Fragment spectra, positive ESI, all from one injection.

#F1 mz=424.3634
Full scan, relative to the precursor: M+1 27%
strong (>30%): 88.1129 301.7929
medium (5-30%): 239.1503 [C10H23O6+] 89.0608 133.0866 90.9769 58.0662 69.9414 66.0170 126.0907 101.0894 102.0586 112.9309
Interpretation: Composition C22H50NO6+; not identified further. tR 3.6 min. CE 40.

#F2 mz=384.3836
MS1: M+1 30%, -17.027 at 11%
strong (>30%): 62.0610 [C2H8NO+] 367.3581 384.3848 [C24H50NO2+ (precursor)]
medium (5-30%): 301.7844 57.0706 [C4H9+] 95.0861 [C7H11+] 102.1287 [C6H16N+] 95.0250 69.0709 [C5H9+] 302.9821 166.0708 325.3311 85.8925
Interpretation: Lipid: NAE 22:0 (C24H49NO2, [M+H]+). tR 3.8 min. CE 40.

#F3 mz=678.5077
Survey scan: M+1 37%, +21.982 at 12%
strong (>30%): 184.0738 [C5H15NO4P+]
medium (5-30%): 86.0973 [C5H12N+] 125.0002 [C2H6O4P+]
weak (<5%): 301.8039 60.0817 555.4363 79.8834 429.0491 71.0739 104.1076 368.8366 58.0485 93.9068
Interpretation: Fragments are those of a phosphatidylcholine. Mass fits PC 28:0, C36H72NO8P, as [M+H]+. Only the total of carbons and double bonds is known. tR 4.3 min. CE 40.

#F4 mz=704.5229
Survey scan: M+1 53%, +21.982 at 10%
strong (>30%): 184.0737 [C5H15NO4P+]
medium (5-30%): 86.0973 [C5H12N+] 125.0003 [C2H6O4P+] 60.0815 [C3H10N+]
weak (<5%): 71.0741 98.9850 704.5283 [C38H75NO8P+ (precursor)] 184.0466 301.7882 605.8148 476.3643 467.5495
Interpretation: phosphatidylcholine; PC 30:1; C38H74NO8P; [M+H]+. tR 4.5 min. CE 40.

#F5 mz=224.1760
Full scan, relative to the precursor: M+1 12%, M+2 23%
strong (>30%): 224.1767 [C12H22N3O+ (precursor)] 207.1500 [C12H19N2O+ loss of NH3]
medium (5-30%): 179.1548 [C11H19N2+ loss of CH3NO] 96.0692 95.0612 [C5H7N2+] 80.9489
weak (<5%): 79.0121 107.9675 163.8673 220.9869
Interpretation: Composition C12H22N3O+; not identified further. tR 4.5 min. CE 40.

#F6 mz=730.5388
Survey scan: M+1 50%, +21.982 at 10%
strong (>30%): 184.0737 [C5H15NO4P+]
medium (5-30%): 86.0972 [C5H12N+] 125.0003 [C2H6O4P+] 60.0817 [C3H10N+]
weak (<5%): 71.0738 301.7910 730.5361 [C40H77NO8P+ (precursor)] 104.1079 98.9850 146.0085
Interpretation: Fragments are those of a phosphatidylcholine. Mass fits PC 32:2, C40H76NO8P, as [M+H]+. tR 4.5 min. CE 40.

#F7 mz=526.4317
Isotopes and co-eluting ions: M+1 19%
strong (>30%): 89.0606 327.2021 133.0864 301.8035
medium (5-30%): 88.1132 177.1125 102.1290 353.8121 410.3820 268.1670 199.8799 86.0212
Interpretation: Composition C27H60NO8+; not identified further. tR 4.6 min. CE 40.

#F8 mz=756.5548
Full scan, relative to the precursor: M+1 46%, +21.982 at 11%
strong (>30%): 184.0739 [C5H15NO4P+] 86.0973 [C5H12N+]
medium (5-30%): 125.0002 [C2H6O4P+] 301.7773 60.0818 [C3H10N+] 71.0741
weak (<5%): 98.9854 [H4O4P+] 435.1567 507.7545 239.0404 56.0778
Interpretation: phosphatidylcholine; PC 34:3; C42H78NO8P; [M+H]+. Only the total of carbons and double bonds is known. tR 4.7 min. CE 40.

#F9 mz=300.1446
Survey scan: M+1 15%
strong (>30%): 300.1452 [C14H22NO6+ (precursor)] 106.0658 [C7H8N+]
medium (5-30%): 93.0580 [C6H7N+•] 89.0605 [C4H9O2+] 283.1754
weak (<5%): 282.1348 [C14H20NO5+ loss of H2O] 199.0452 121.0585
Interpretation: Best formula C14H21NO6 as [M+H]+; not identified further. tR 4.9 min. CE 40.

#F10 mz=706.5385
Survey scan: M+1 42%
strong (>30%): 184.0738 [C5H15NO4P+]
medium (5-30%): 86.0973 [C5H12N+] 125.0003 [C2H6O4P+] 60.0818 [C3H10N+]
weak (<5%): 71.0739 98.9850 706.5427 [C38H77NO8P+ (precursor)] 104.1077
Interpretation: PC 30:0, C38H76NO8P, [M+H]+; phosphatidylcholine by its class-specific fragments. Only the total of carbons and double bonds is known. tR 5.0 min. CE 40.

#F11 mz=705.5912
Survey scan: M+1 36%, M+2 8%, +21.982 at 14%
strong (>30%): 184.0738 [C5H15NO4P+]
medium (5-30%): 86.0974 [C5H12N+] 125.0003 [C2H6O4P+] 60.0817 [C3H10N+]
weak (<5%): 301.7788 207.2443 557.0417 436.2072 197.8449 72.9797
Interpretation: SM 34:0;O2, C39H81N2O6P, [M+H]+; sphingomyelin by its class-specific fragments. tR 5.1 min. CE 40.

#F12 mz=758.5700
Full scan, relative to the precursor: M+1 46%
strong (>30%): 184.0738 [C5H15NO4P+]
medium (5-30%): 86.0973 [C5H12N+] 125.0003 [C2H6O4P+] 60.0817 [C3H10N+]
weak (<5%): 71.0739 98.9849 758.5731 [C42H81NO8P+ (precursor)] 104.1077
Interpretation: Fragments are those of a phosphatidylcholine. Mass fits PC 34:2, C42H80NO8P, as [M+H]+. Sum composition; the individual chains are not resolved. tR 5.1 min. CE 40.

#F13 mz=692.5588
strong (>30%): 184.0738 [C5H15NO4P+]
medium (5-30%): 86.0973 [C5H12N+] 125.0004 [C2H6O4P+] 60.0817 [C3H10N+]
weak (<5%): 301.7792 692.5574 [C38H79NO7P+ (precursor)] 104.1076 102.1286 98.9851 71.0740 57.0707
Interpretation: ether phosphatidylcholine; PC O-30:0; C38H78NO7P; [M+H]+. Only the total of carbons and double bonds is known. tR 5.3 min. CE 40.

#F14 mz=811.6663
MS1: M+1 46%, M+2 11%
strong (>30%): 184.0737 [C5H15NO4P+]
medium (5-30%): 86.0972 [C5H12N+] 125.0003 [C2H6O4P+] 753.6142 60.0817 [C3H10N+]
weak (<5%): 98.9847 71.0739 104.1078
Interpretation: sphingomyelin; SM 42:3;O2; C47H91N2O6P; [M+H]+. Sum composition; the individual chains are not resolved. tR 5.3 min. CE 40.

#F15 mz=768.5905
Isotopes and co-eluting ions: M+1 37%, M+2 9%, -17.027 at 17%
strong (>30%): 184.0737 [C5H15NO4P+]
medium (5-30%): 86.0973 [C5H12N+] 125.0002 [C2H6O4P+] 60.0818 [C3H10N+]
weak (<5%): 71.0737 301.8018 104.1077 98.9849 63.9277 262.8911 221.8385 88.0960
Interpretation: Lipid: PC O-36:4 (C44H82NO7P, [M+H]+). Sum composition; the individual chains are not resolved. tR 5.4 min. CE 40.

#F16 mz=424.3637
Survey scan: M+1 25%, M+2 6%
strong (>30%): 88.1130
medium (5-30%): 239.1501 [C10H23O6+] 301.8052 89.0607 133.0865 379.9040
Interpretation: Composition C22H50NO6+; not identified further. Likely class: Organooxygen compounds. tR 5.4 min. CE 40.

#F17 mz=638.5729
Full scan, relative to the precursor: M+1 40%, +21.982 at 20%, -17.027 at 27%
strong (>30%): 339.2900 603.5372 [C39H71O4+ loss of H2O + NH3] 95.0866 [C7H11+] 69.0711 [C5H9+] 55.0554 [C4H7+] 67.0555 [C5H7+] 57.0710 [C4H9+] 301.7891 83.0864 [C6H11+]
medium (5-30%): 81.0708 [C6H9+] 341.3043 121.1022 [C9H13+] 333.9649 107.0869 [C8H11+] 112.9131
Interpretation: Fragments are those of a diacylglycerol. Mass fits DG 18:1_18:1, C39H72O5, as [M+NH4]+. tR 5.4 min. CE 40.

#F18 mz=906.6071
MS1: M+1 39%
strong (>30%): 629.5515
medium (5-30%): 341.3060 81.0713 [C6H9+] 301.7860 71.0867 [C5H11+] 603.4794 [C34H68O6P+] 67.0554 [C5H7+] 250.1037 69.0704 [C5H9+]
Interpretation: Fragments are those of a phosphatidylinositol. Mass fits PI 38:3, C47H85O13P, as [M+NH4]+. tR 5.5 min. CE 40.

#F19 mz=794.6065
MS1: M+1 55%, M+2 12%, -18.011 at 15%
strong (>30%): 184.0738 [C5H15NO4P+] 86.0973 [C5H12N+]
medium (5-30%): 125.0001 [C2H6O4P+] 60.0817 [C3H10N+]
weak (<5%): 299.0934 135.0267 369.6680 434.3905
Interpretation: ether phosphatidylcholine; PC O-38:5; C46H84NO7P; [M+H]+. tR 5.5 min. CE 40.

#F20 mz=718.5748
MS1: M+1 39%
strong (>30%): 184.0737 [C5H15NO4P+]
medium (5-30%): 86.0972 [C5H12N+] 125.0003 [C2H6O4P+]
weak (<5%): 60.0817 [C3H10N+] 71.0739 104.1076 98.9852 718.5739 [C40H81NO7P+ (precursor)] 184.1129
Interpretation: Level 3: PC O-32:1 | C40H80NO7P | [M+H]+. Only the total of carbons and double bonds is known. tR 5.5 min. CE 40.

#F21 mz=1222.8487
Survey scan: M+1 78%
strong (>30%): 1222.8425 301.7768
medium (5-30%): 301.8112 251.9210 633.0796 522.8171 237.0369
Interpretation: Unassigned. tR 5.6 min. CE 40.

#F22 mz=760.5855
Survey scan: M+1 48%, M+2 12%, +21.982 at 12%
strong (>30%): 184.0737 [C5H15NO4P+]
medium (5-30%): 86.0972 [C5H12N+] 125.0002 [C2H6O4P+] 60.0817 [C3H10N+]
weak (<5%): 71.0738 98.9848 104.1076 760.5866 [C42H83NO8P+ (precursor)]
Interpretation: [M+H]+ of PC 34:1, C42H82NO8P (rule-based lipid annotation). tR 5.6 min. CE 40.

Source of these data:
MS platform: Thermo Q Exactive HF hybrid Orbitrap
This injection: run type: blank
Project: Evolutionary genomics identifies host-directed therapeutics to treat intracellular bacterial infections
